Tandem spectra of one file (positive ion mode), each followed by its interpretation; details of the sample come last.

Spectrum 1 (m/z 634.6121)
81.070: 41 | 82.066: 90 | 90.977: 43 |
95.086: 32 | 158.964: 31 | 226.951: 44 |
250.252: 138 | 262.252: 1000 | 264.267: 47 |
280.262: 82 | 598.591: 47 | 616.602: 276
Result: Ion C41H80NO3+, likely [M+H]+ of C41H79NO3; structure open. Confidence 0.98. Retention time: 14.3 min.

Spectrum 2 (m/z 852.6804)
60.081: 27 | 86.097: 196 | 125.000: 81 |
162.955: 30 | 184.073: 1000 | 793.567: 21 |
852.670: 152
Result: Peaks explained: 184.073 C5H15NO4P+, 125.000 C2H6O4P+, 86.097 C5H12N+. Lipid: PC O-42:4 (C50H94NO7P, [M+H]+). Sum composition; the individual chains are not resolved. Retention time: 14.1 min.

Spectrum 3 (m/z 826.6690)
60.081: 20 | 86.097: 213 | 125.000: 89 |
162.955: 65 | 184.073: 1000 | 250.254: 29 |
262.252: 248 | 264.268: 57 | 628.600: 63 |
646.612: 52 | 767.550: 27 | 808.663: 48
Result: [M+H]+ of PC O-40:3, C48H92NO7P (rule-based lipid annotation). Retention time: 14.2 min.

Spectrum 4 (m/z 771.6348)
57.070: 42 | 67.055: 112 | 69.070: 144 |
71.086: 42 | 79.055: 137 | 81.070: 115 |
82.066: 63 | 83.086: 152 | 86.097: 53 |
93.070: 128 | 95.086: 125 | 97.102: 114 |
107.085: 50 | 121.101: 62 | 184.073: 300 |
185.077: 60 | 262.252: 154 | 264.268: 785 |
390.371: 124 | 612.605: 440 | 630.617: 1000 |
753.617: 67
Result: Peaks explained: 630.617 C42H80NO2+, 264.268 C18H34N+, 184.073 C5H15NO4P+, 83.086 C6H11+. Composition C44H88N2O6P+; not identified further. Likely class: Organic phosphoric acids and derivatives. Confidence 0.98. Retention time: 14.2 min.

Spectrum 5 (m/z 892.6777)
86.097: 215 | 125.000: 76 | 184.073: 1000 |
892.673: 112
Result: phosphatidylcholine; PC 44:5; C52H94NO8P; [M+H]+. Only the total of carbons and double bonds is known. Retention time: 14.0 min.

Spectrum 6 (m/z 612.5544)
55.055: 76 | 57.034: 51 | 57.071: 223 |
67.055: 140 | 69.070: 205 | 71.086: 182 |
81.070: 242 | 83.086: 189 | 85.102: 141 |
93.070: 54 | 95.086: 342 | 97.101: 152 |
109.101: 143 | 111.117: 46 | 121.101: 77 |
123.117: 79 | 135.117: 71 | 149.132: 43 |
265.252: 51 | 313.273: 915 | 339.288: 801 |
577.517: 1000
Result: Peaks explained: 577.517 C37H69O4+, 339.288 C21H39O3+, 313.273 C19H37O3+, 95.086 C7H11+, 81.070 C6H9+, 57.071 C4H9+. [M+NH4]+ of DG 16:0_18:1, C37H70O5 (rule-based lipid annotation). Retention time: 13.9 min.

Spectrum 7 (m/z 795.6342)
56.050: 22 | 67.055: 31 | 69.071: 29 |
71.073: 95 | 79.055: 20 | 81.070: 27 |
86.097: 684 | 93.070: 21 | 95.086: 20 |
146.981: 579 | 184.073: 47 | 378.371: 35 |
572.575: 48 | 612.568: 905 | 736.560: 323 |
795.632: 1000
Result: Ion C44H89N2NaO6P+, likely [M+Na]+ of C44H89N2O6P; structure open. Confidence 0.94. Retention time: 13.9 min.

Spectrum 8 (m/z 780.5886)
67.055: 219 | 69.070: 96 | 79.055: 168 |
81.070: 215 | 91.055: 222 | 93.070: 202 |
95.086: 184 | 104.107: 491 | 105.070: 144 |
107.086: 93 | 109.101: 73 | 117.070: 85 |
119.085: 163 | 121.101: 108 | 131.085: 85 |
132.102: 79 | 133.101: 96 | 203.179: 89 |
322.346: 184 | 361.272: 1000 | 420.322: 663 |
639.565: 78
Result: Ion C45H83NO7P+, likely [M+H]+ of C45H82NO7P; structure open. Confidence 0.95. Retention time: 13.9 min.

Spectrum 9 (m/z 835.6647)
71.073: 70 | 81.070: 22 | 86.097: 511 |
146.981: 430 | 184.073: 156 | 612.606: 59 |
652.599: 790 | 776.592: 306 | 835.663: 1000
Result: [M+Na]+ of SM 42:2;O2, C47H93N2O6P. Confidence 0.95. Retention time: 14.0 min.

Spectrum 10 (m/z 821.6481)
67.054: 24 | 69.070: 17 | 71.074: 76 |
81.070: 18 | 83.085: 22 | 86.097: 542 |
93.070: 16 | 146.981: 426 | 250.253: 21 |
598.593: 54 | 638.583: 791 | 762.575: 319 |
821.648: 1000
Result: Ion C46H91N2NaO6P+, likely [M+Na]+ of C46H91N2O6P; structure open. Likely class: Sphingolipids. Confidence 0.98. Retention time: 13.9 min.

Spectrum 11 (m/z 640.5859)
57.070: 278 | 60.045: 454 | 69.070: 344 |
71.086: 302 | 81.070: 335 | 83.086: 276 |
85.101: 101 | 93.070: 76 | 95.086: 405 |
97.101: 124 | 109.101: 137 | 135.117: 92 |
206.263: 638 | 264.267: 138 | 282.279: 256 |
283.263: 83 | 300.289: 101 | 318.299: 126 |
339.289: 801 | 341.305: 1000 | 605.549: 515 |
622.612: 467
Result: Composition C39H78NO5+; not identified further. Confidence 1.00. Retention time: 14.4 min.

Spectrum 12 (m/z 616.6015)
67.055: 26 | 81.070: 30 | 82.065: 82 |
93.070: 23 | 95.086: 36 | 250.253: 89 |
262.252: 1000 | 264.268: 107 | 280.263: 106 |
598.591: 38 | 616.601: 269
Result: Composition C41H78NO2+; not identified further. Confidence 0.99. Retention time: 14.4 min.

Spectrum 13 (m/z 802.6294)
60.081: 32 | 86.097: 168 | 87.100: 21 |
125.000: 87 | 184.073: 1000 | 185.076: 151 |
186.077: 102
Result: Fragments: 184.073 C5H15NO4P+, 125.000 C2H6O4P+, 86.097 C5H12N+. [M+H]+ of PC 37:1, C45H88NO8P (rule-based lipid annotation). Retention time: 13.9 min.

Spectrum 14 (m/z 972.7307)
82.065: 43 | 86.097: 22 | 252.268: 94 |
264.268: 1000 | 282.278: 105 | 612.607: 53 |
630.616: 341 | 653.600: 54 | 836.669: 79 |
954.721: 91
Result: Ion C54H102NO13+, likely [M+H]+ of C54H101NO13; structure open. Confidence 0.97. Retention time: 14.1 min.

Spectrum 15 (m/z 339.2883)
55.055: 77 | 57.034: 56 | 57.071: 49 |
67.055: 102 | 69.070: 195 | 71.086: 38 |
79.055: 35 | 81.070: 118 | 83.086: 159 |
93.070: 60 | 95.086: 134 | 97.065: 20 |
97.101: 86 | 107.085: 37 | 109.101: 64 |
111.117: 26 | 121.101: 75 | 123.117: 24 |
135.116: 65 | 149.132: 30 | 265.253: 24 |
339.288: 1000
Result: Fragments: 95.086 C7H11+, 83.086 C6H11+, 69.070 C5H9+. Composition C21H39O3+; not identified further. Possibly formed in the source. Confidence 1.00. Retention time: 13.9 min.

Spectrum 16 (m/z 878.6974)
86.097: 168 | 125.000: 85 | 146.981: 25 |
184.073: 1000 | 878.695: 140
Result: Assigned ions: 184.073 C5H15NO4P+, 86.097 C5H12N+. [M+H]+ of PC O-44:5, C52H96NO7P. Confidence 0.98. Retention time: 14.3 min.

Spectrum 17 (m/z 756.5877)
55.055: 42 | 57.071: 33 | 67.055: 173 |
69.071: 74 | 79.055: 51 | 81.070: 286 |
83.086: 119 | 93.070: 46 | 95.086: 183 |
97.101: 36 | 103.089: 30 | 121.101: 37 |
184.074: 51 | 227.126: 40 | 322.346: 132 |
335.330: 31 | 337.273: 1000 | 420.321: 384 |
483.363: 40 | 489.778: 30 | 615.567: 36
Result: Peaks explained: 337.273 C21H37O3+, 95.086 C7H11+, 81.070 C6H9+. Composition C43H83NO7P+; not identified further. Confidence 0.99. Retention time: 14.1 min.

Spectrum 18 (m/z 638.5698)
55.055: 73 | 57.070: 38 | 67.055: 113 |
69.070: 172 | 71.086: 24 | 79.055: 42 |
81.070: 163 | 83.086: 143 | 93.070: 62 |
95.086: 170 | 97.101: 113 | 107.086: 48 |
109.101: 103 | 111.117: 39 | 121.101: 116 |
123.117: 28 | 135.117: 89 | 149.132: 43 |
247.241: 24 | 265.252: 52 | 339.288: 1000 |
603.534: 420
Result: Main product ions: 603.534 C39H71O4+, 339.288 C21H39O3+, 69.070 C5H9+. DG 18:1_18:1, C39H72O5, [M+NH4]+; diacylglycerol by its class-specific fragments. Double-bond positions are not determined. Retention time: 13.9 min.

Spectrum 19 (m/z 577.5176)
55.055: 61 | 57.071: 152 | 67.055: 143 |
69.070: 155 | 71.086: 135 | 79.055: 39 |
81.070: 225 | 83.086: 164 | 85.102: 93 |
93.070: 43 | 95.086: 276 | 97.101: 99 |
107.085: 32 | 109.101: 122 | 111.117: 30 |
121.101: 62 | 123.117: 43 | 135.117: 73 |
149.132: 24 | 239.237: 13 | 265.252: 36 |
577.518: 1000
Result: Composition C37H69O4+; not identified further. Confidence 1.00. Retention time: 13.9 min.

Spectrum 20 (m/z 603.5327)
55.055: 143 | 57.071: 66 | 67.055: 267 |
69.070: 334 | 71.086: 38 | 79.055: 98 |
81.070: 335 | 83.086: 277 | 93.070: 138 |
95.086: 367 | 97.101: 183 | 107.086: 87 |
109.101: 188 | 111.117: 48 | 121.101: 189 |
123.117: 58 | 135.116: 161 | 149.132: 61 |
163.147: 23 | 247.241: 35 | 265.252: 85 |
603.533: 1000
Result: Composition C39H71O4+; not identified further. Confidence 1.00. Retention time: 13.9 min.

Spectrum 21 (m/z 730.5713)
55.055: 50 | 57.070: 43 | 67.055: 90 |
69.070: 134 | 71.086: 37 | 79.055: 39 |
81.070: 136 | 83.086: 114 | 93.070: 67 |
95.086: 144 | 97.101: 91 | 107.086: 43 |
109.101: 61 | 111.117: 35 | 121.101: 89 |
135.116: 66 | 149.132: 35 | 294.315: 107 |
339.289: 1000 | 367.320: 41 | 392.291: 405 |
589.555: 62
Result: Fragments: 392.291 C20H43NO4P+, 339.289 C21H39O3+, 95.086 C7H11+. [M+H]+ of PE O-36:2, C41H80NO7P. Confidence 0.94. Retention time: 14.0 min.

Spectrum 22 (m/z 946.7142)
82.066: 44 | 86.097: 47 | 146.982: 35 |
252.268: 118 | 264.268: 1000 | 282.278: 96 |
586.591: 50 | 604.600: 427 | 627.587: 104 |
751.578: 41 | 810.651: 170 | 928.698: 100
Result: Ion C52H100NO13+, likely [M+H]+ of C52H99NO13; structure open. Likely class: Sphingolipids. Confidence 0.97. Retention time: 14.1 min.

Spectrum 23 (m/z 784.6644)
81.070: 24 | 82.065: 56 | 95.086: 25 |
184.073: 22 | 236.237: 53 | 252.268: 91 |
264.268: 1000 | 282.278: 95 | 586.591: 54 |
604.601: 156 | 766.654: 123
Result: Lipid: HexCer 18:1;O2/22:0 (C46H89NO8, [M+H]+). Double-bond positions are not determined. Retention time: 14.2 min.

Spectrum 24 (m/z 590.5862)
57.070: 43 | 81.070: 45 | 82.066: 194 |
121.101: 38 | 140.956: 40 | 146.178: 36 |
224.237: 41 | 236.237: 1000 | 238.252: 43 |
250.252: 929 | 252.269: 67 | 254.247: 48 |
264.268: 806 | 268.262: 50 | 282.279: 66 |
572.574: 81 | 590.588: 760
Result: Assigned ions: 250.252 C17H32N+, 236.237 C16H30N+. Composition C39H76NO2+; not identified further. Confidence 0.99. Retention time: 14.4 min.

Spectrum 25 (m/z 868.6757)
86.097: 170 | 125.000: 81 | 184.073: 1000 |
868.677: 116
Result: Fragments are those of a phosphatidylcholine. Mass fits PC 42:3, C50H94NO8P, as [M+H]+. Retention time: 14.1 min.

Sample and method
Organism or sample type: Homo sapiens
Acquired on: Q-Exactive HF
Time: after training
Treatment: after mindfulness training
Data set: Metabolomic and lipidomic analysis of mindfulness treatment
Tags: Metabolomics, lipidomics, LC-MS, mindfulness meditation
MassIVE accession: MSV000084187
